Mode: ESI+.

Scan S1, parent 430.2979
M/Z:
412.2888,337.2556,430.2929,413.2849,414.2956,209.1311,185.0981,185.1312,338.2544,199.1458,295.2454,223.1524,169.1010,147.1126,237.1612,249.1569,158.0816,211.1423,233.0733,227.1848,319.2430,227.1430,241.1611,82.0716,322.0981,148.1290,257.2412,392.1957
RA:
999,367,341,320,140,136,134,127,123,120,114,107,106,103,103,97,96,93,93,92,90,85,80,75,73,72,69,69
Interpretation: glycocholic acid, CC(CCC(=O)NCC(=O)O)C1CCC2C3C(O)CC4CC(O)CCC4(C)C3CC(O)C12C or a close isomer (C26H43NO6, [M+H-2H2O]+). Likely class: Steroids and steroid derivatives. (p = 0.94). Observed at 339 s.
Peaks: m/z 158.0816 C7H12NO3+; m/z 169.1010 C13H13+; m/z 185.0981 C13H13O+; m/z 185.1312 C14H17+; m/z 199.1458 C15H19+; m/z 209.1311 C16H17+; m/z 227.1430 C16H19O+; m/z 237.1612 C18H21+; m/z 241.1611 C17H21O+; m/z 295.2454 C22H31+; m/z 319.2430 C24H31+; m/z 337.2556 C24H33O+; m/z 412.2888 C26H38NO3+; m/z 430.2929 C26H40NO4+ (precursor)
Ranked candidates for C26H43NO6 [M+H-2H2O]+: glycocholic acid, CC(CCC(=O)NCC(=O)O)C1CCC2C3C(O)CC4CC(O)CCC4(C)C3CC(O)C12C (0.36); CC(CCC(=O)NCC(=O)O)C1CCC2C3(O)CCC4CC(O)CCC4(C)C3CC(O)C12C (0.03); other (0.61)

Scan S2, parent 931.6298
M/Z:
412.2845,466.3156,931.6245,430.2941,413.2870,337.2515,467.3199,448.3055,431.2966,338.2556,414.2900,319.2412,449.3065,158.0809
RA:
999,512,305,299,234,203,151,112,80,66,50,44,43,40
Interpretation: The ion is C52H87N2O12+. (p = 1.00). Observed at 339 s.
Peaks: m/z 158.0809 C7H12NO3+; m/z 412.2845 C26H38NO3+; m/z 430.2941 C26H40NO4+; m/z 448.3055 C26H42NO5+; m/z 931.6245 C52H87N2O12+ (precursor)

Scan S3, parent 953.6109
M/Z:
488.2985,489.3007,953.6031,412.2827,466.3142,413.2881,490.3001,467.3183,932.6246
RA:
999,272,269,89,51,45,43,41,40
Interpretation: The ion is C52H86N2NaO12+. Likely class: Steroids and steroid derivatives. (p = 1.00). Observed at 339 s.

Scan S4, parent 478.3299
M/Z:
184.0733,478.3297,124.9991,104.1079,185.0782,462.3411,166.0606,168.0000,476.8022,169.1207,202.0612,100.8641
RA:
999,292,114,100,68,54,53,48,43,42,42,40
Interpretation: The ion is C24H49NO6P+. Likely class: Glycerophospholipids. (p = 1.00). Observed at 428 s.
Peaks: m/z 104.1079 C5H14NO+; m/z 124.9991 C2H6O4P+; m/z 169.1207 C10H17O2+; m/z 202.0612 C8H13NO3P+; m/z 478.3297 C24H49NO6P+ (precursor)

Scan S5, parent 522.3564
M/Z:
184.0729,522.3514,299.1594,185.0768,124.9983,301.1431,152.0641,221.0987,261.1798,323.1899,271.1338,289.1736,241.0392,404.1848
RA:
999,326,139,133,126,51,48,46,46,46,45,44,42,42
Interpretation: The ion is C26H53NO7P+. Likely class: Glycerophospholipids. (p = 1.00). Observed at 455 s.
Peaks: m/z 124.9983 C2H6O4P+; m/z 221.0987 C16H13O+; m/z 299.1594 C12H28O6P+; m/z 301.1431 C11H26O7P+; m/z 522.3514 C26H53NO7P+ (precursor)

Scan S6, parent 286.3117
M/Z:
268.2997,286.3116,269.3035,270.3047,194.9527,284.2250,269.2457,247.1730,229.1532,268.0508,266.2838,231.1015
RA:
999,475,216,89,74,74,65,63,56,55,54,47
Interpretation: C18H40NO+; most likely C18H39NO as [M+H]+. No structure assigned. (p = 0.97). Observed at 469 s.
Peaks: m/z 268.2997 C18H38N+; m/z 286.3116 C18H40NO+ (precursor)

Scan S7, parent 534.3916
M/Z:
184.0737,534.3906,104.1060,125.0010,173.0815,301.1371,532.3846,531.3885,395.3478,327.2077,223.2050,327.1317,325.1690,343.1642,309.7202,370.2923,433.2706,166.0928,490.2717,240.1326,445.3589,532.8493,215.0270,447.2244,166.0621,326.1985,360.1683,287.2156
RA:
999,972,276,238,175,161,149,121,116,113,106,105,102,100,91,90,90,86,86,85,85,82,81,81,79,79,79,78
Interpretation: The ion is C28H57NO6P+. Likely class: Glycerophospholipids. (p = 0.93). Observed at 489 s.
Peaks: m/z 104.1060 C5H14NO+; m/z 125.0010 C2H6O4P+; m/z 166.0621 C5H13NO3P+; m/z 223.2050 C15H27O+; m/z 433.2706 C22H42O6P+; m/z 534.3906 C28H57NO6P+ (precursor)

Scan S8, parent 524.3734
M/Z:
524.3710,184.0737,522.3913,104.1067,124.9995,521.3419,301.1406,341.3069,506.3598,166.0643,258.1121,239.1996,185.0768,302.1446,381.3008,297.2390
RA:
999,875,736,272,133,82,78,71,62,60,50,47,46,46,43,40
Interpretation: The ion is C26H55NO7P+. (p = 0.98). Observed at 501 s.
Peaks: m/z 104.1067 C5H14NO+; m/z 124.9995 C2H6O4P+; m/z 239.1996 C15H27O2+; m/z 301.1406 C11H26O7P+; m/z 341.3069 C21H41O3+; m/z 381.3008 C23H41O4+; m/z 506.3598 C26H53NO6P+; m/z 524.3710 C26H55NO7P+ (precursor)

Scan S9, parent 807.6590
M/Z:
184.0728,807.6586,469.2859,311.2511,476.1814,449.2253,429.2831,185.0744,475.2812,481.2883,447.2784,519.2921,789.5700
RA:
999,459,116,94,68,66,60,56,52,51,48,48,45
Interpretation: The ion is C44H92N2O8P+. (p = 0.93). Observed at 527 s.
Peaks: m/z 447.2784 C18H44N2O8P+; m/z 481.2883 C23H46O8P+; m/z 807.6586 C44H92N2O8P+ (precursor)

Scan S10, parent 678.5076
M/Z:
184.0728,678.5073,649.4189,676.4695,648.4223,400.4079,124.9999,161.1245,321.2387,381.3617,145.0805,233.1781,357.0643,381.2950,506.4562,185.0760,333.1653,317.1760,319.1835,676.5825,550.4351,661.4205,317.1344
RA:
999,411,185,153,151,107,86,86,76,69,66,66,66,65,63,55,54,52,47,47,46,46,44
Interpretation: C36H73NO8P+; most likely C36H72NO8P as [M+H]+. No structure assigned. Likely class: Glycerophospholipids. (p = 0.93). Observed at 593 s.
Peaks: m/z 124.9999 C2H6O4P+; m/z 321.2387 C20H33O3+; m/z 506.4562 C32H60NO3+; m/z 678.5073 C36H73NO8P+ (precursor)

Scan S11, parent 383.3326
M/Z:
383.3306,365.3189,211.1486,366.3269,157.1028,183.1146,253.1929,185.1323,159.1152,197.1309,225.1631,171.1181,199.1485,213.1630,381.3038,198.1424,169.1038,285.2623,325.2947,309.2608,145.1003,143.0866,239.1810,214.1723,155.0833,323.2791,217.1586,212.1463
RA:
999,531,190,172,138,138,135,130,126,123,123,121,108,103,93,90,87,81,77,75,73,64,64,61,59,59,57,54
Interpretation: The ion is C27H43O+. (p = 1.00). Observed at 607 s.
Peaks: m/z 143.0866 C11H11+; m/z 145.1003 C11H13+; m/z 157.1028 C12H13+; m/z 159.1152 C12H15+; m/z 171.1181 C13H15+; m/z 185.1323 C14H17+; m/z 197.1309 C15H17+; m/z 199.1485 C15H19+; m/z 211.1486 C16H19+; m/z 213.1630 C16H21+; m/z 217.1586 C15H21O+; m/z 225.1631 C17H21+; m/z 239.1810 C18H23+; m/z 253.1929 C19H25+; m/z 309.2608 C23H33+; m/z 365.3189 C27H41+; m/z 383.3306 C27H43O+ (precursor)
Ranked candidates: CC(C)CCCC(C)C1CC=C2C3=C(CCC21C)C1(C)CCC(O)CC1=CC3 as [M+H]+ (0.08); CC(C)CCCC(C)C1CCC2C3C(O)C=C4CC(O)CCC4(C)C3CC(O)C12C as [M+H-2H2O]+ (0.06); other (0.86)

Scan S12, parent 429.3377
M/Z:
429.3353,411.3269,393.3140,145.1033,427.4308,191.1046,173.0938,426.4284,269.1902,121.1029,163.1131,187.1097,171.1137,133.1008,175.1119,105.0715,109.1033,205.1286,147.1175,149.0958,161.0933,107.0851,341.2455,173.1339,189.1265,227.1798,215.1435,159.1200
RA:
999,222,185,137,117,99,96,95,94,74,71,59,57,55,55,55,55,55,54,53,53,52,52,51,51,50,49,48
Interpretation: The ion is C28H45O3+. (p = 0.99). Observed at 608 s.
Peaks: m/z 105.0715 C8H9+; m/z 107.0851 C8H11+; m/z 121.1029 C9H13+; m/z 133.1008 C10H13+; m/z 147.1175 C11H15+; m/z 149.0958 C10H13O+; m/z 163.1131 C11H15O+; m/z 173.1339 C13H17+; m/z 175.1119 C12H15O+; m/z 187.1097 C13H15O+; m/z 189.1265 C13H17O+; m/z 191.1046 C12H15O2+; m/z 215.1435 C15H19O+; m/z 227.1798 C17H23+; m/z 269.1902 C19H25O+; m/z 341.2455 C23H33O2+; m/z 393.3140 C28H41O+; m/z 411.3269 C28H43O2+; m/z 429.3353 C28H45O3+ (precursor)

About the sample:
Source: Cyanobacteria
Instrument: maXis
Preparation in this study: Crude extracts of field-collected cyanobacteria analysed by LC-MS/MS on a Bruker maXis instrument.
Study design: A crude extract library of field-collected marine cyanobacteria from Panama and the Red Sea, profiled by LC-MS/MS for natural product discovery. Each run is a different field collection, with no designed comparison between groups.
Run details: material: field-collected marine cyanobacteria crude extract; method: maXis LC-MS/MS
Study: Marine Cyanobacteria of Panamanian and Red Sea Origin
